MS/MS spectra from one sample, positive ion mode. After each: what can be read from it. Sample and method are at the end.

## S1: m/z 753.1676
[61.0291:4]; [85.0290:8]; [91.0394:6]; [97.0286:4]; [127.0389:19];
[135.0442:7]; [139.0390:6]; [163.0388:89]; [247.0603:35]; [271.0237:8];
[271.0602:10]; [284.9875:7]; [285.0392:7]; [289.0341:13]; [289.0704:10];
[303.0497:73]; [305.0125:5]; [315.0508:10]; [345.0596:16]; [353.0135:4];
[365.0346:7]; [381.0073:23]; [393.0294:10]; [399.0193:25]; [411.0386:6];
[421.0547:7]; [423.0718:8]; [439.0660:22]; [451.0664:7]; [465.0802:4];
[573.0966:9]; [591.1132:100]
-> Composition C36H33O18+; not identified further. Likely class: Flavonoids. Estimated probability 0.98. Retention 3.8 min.
Peak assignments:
591.1132 = C30H23O13+
465.0802 = C24H17O10+
451.0664 = C23H15O10+
439.0660 = C22H15O10+
423.0718 = C22H15O9+
421.0547 = C22H13O9+
399.0193 = C15H11O13+
393.0294 = C13H13O14+
365.0346 = C12H13O13+
353.0135 = C14H9O11+
345.0596 = C17H13O8+
315.0508 = C16H11O7+
303.0497 = C15H11O7+
289.0704 = C15H13O6+
289.0341 = C14H9O7+
285.0392 = C15H9O6+
271.0602 = C15H11O5+
247.0603 = C13H11O5+
163.0388 = C9H7O3+
139.0390 = C7H7O3+
135.0442 = C8H7O2+
127.0389 = C6H7O3+
97.0286 = C5H5O2+
91.0394 = C3H7O3+
85.0290 = C4H5O2+
61.0291 = C2H5O2+

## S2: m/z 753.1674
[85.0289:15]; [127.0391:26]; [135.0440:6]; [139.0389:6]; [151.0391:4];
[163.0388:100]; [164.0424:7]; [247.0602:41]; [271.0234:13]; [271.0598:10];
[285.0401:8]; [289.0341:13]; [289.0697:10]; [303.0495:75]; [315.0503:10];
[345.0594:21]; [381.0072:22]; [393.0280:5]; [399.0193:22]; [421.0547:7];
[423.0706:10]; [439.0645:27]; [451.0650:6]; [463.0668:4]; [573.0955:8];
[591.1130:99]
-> Composition C36H33O18+; not identified further. Estimated probability 0.98. Retention 3.8 min.
Peak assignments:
591.1130 = C30H23O13+
463.0668 = C24H15O10+
451.0650 = C23H15O10+
439.0645 = C22H15O10+
423.0706 = C22H15O9+
421.0547 = C22H13O9+
399.0193 = C15H11O13+
345.0594 = C17H13O8+
315.0503 = C16H11O7+
303.0495 = C15H11O7+
289.0697 = C15H13O6+
289.0341 = C14H9O7+
285.0401 = C15H9O6+
271.0598 = C15H11O5+
247.0602 = C13H11O5+
163.0388 = C9H7O3+
151.0391 = C8H7O3+
139.0389 = C7H7O3+
135.0440 = C8H7O2+
127.0391 = C6H7O3+
85.0289 = C4H5O2+

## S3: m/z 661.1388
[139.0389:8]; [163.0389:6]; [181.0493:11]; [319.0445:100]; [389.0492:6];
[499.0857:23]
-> Likely formula C30H28O17 ([M+H]+, ion C30H29O17+). Estimated probability 0.96. Retention 3.9 min.
Peak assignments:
499.0857 = C24H19O12+
389.0492 = C18H13O10+
319.0445 = C15H11O8+
181.0493 = C9H9O4+
163.0389 = C9H7O3+
139.0389 = C7H7O3+

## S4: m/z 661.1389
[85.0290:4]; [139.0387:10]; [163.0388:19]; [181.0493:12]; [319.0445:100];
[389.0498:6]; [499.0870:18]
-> Likely formula C30H28O17 ([M+H]+, ion C30H29O17+). Estimated probability 0.96. Retention 3.9 min.
Peak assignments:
499.0870 = C24H19O12+
389.0498 = C18H13O10+
319.0445 = C15H11O8+
181.0493 = C9H9O4+
163.0388 = C9H7O3+
139.0387 = C7H7O3+
85.0290 = C4H5O2+

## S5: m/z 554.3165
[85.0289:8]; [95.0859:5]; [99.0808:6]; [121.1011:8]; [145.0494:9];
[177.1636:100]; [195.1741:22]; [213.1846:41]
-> Likely formula C25H44O12 ([M+NH4]+, ion C25H48NO12+). Estimated probability 0.99. Retention 3.9 min.
Peak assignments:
213.1846 = C13H25O2+
195.1741 = C13H23O+
177.1636 = C13H21+
145.0494 = C6H9O4+
121.1011 = C9H13+
99.0808 = C6H11O+
95.0859 = C7H11+
85.0289 = C4H5O2+

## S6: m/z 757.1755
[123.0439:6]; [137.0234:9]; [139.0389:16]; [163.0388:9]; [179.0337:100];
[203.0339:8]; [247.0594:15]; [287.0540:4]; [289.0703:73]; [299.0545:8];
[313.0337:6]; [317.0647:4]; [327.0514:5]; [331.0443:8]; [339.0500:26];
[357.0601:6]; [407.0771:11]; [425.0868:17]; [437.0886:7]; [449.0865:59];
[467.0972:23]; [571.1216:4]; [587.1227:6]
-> Likely formula C39H32O16 ([M+H]+, ion C39H33O16+). Likely class: Flavonoids. Estimated probability 0.98. Retention 4.0 min.
Peak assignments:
571.1216 = C31H23O11+
467.0972 = C24H19O10+
449.0865 = C24H17O9+
437.0886 = C23H17O9+
425.0868 = C22H17O9+
407.0771 = C22H15O8+
357.0601 = C18H13O8+
339.0500 = C18H11O7+
331.0443 = C16H11O8+
327.0514 = C17H11O7+
317.0647 = C16H13O7+
313.0337 = C16H9O7+
299.0545 = C16H11O6+
289.0703 = C15H13O6+
287.0540 = C15H11O6+
247.0594 = C13H11O5+
203.0339 = C11H7O4+
179.0337 = C9H7O4+
163.0388 = C9H7O3+
139.0389 = C7H7O3+
137.0234 = C7H5O3+
123.0439 = C7H7O2+

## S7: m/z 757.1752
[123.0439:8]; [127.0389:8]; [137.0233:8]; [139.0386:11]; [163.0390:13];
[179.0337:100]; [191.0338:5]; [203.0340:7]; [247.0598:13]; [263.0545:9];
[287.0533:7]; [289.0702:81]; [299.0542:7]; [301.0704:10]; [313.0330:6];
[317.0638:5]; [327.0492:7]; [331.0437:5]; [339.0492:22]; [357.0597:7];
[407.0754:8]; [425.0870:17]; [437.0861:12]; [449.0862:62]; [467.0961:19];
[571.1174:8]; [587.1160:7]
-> Likely formula C39H32O16 ([M+H]+, ion C39H33O16+). Likely class: Flavonoids. Estimated probability 0.98. Retention 4.0 min.
Peak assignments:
467.0961 = C24H19O10+
449.0862 = C24H17O9+
437.0861 = C23H17O9+
425.0870 = C22H17O9+
407.0754 = C22H15O8+
357.0597 = C18H13O8+
339.0492 = C18H11O7+
331.0437 = C16H11O8+
327.0492 = C17H11O7+
301.0704 = C16H13O6+
299.0542 = C16H11O6+
289.0702 = C15H13O6+
263.0545 = C13H11O6+
247.0598 = C13H11O5+
203.0340 = C11H7O4+
191.0338 = C10H7O4+
179.0337 = C9H7O4+
163.0390 = C9H7O3+
139.0386 = C7H7O3+
137.0233 = C7H5O3+
127.0389 = C6H7O3+
123.0439 = C7H7O2+

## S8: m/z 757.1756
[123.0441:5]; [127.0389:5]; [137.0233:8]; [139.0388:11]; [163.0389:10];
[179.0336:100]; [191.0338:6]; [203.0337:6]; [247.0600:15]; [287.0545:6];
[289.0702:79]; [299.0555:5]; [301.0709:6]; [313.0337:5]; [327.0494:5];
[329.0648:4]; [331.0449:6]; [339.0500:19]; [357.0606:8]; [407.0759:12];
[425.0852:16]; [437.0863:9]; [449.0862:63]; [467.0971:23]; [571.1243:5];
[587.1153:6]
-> Likely formula C39H32O16 ([M+H]+, ion C39H33O16+). Likely class: Flavonoids. Estimated probability 0.98. Retention 4.0 min.
Peak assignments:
571.1243 = C31H23O11+
467.0971 = C24H19O10+
449.0862 = C24H17O9+
437.0863 = C23H17O9+
407.0759 = C22H15O8+
357.0606 = C18H13O8+
339.0500 = C18H11O7+
331.0449 = C16H11O8+
329.0648 = C17H13O7+
327.0494 = C17H11O7+
313.0337 = C16H9O7+
301.0709 = C16H13O6+
299.0555 = C16H11O6+
289.0702 = C15H13O6+
287.0545 = C15H11O6+
247.0600 = C13H11O5+
203.0337 = C11H7O4+
191.0338 = C10H7O4+
179.0336 = C9H7O4+
163.0389 = C9H7O3+
139.0388 = C7H7O3+
137.0233 = C7H5O3+
127.0389 = C6H7O3+
123.0441 = C7H7O2+

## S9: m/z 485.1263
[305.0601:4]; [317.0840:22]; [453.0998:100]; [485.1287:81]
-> Likely formula C19H26O13 ([M+Na]+, ion C19H26NaO13+). Estimated probability 0.95. Retention 4.0 min.
Peak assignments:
485.1287 = C19H26NaO13+ precursor
453.0998 = C18H22NaO12+
317.0840 = C11H18NaO9+

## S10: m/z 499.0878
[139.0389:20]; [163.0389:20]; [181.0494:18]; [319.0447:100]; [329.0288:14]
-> Likely formula C24H18O12 ([M+H]+, ion C24H19O12+). Estimated probability 0.98. Retention 4.1 min.
Peak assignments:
329.0288 = C16H9O8+
319.0447 = C15H11O8+
181.0494 = C9H9O4+
163.0389 = C9H7O3+
139.0389 = C7H7O3+

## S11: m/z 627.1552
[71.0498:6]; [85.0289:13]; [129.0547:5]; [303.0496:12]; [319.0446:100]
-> Composition C27H31O17+; not identified further. Likely class: Flavonoids. Estimated probability 1.00. Retention 4.1 min.
Peak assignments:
319.0446 = C15H11O8+
303.0496 = C15H11O7+
129.0547 = C6H9O3+
85.0289 = C4H5O2+
71.0498 = C4H7O+

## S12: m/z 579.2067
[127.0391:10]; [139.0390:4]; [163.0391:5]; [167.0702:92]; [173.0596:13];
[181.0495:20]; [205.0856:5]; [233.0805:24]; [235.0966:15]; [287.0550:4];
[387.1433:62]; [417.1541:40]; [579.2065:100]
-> Composition C28H35O13+; not identified further. Estimated probability 0.98. Retention 4.1 min.
Peak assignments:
579.2065 = C28H35O13+ precursor
417.1541 = C22H25O8+
387.1433 = C21H23O7+
287.0550 = C15H11O6+
235.0966 = C13H15O4+
233.0805 = C13H13O4+
205.0856 = C12H13O3+
181.0495 = C9H9O4+
173.0596 = C11H9O2+
167.0702 = C9H11O3+
163.0391 = C9H7O3+
139.0390 = C7H7O3+
127.0391 = C6H7O3+

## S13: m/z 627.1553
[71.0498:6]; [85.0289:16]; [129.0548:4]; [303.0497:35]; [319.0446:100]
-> Composition C27H31O17+; not identified further. Likely class: Flavonoids. Estimated probability 1.00. Retention 4.1 min.
Peak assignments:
319.0446 = C15H11O8+
303.0497 = C15H11O7+
129.0548 = C6H9O3+
85.0289 = C4H5O2+
71.0498 = C4H7O+

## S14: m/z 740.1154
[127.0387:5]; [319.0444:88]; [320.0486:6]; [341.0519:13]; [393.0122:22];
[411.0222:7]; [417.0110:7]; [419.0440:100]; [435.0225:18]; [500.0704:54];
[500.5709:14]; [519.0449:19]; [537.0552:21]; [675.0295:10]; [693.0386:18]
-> Unknown. Retention 4.2 min.

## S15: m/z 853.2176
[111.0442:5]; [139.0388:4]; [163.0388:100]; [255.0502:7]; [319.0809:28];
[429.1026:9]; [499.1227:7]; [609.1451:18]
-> No annotation. Retention 4.3 min.

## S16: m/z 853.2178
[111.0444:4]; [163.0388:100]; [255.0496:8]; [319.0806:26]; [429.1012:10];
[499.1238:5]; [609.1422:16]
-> No annotation. Retention 4.3 min.

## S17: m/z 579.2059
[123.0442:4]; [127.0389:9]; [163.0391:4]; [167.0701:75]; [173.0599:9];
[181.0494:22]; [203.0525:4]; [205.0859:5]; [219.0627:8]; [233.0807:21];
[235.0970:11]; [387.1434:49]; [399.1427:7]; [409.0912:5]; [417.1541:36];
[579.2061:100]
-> Composition C28H35O13+; not identified further. Likely class: Lignan glycosides. Estimated probability 1.00. Retention 4.3 min.
Candidates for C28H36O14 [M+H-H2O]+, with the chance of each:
COc1cc(C2OCC3(OC4OC(CO)C(O)C(O)C4O)C(c4cc(OC)c(O)c(OC)c4)OCC23)cc(OC)c1O: 15%
none of these: 85%
Peak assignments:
579.2061 = C28H35O13+ precursor
417.1541 = C22H25O8+
399.1427 = C22H23O7+
387.1434 = C21H23O7+
235.0970 = C13H15O4+
233.0807 = C13H13O4+
205.0859 = C12H13O3+
181.0494 = C9H9O4+
173.0599 = C11H9O2+
167.0701 = C9H11O3+
163.0391 = C9H7O3+
127.0389 = C6H7O3+
123.0442 = C7H7O2+

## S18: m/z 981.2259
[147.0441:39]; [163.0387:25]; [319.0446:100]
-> Unassigned. Retention 4.3 min.

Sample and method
Species: Vaccinium angustifolium
Mass spectrometer: Orbitrap Fusion
Study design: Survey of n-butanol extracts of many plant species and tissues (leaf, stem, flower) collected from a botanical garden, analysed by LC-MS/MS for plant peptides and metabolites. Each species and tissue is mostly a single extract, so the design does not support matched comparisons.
Setting: botanical garden, adult live plants
Material: leaf
Dataset: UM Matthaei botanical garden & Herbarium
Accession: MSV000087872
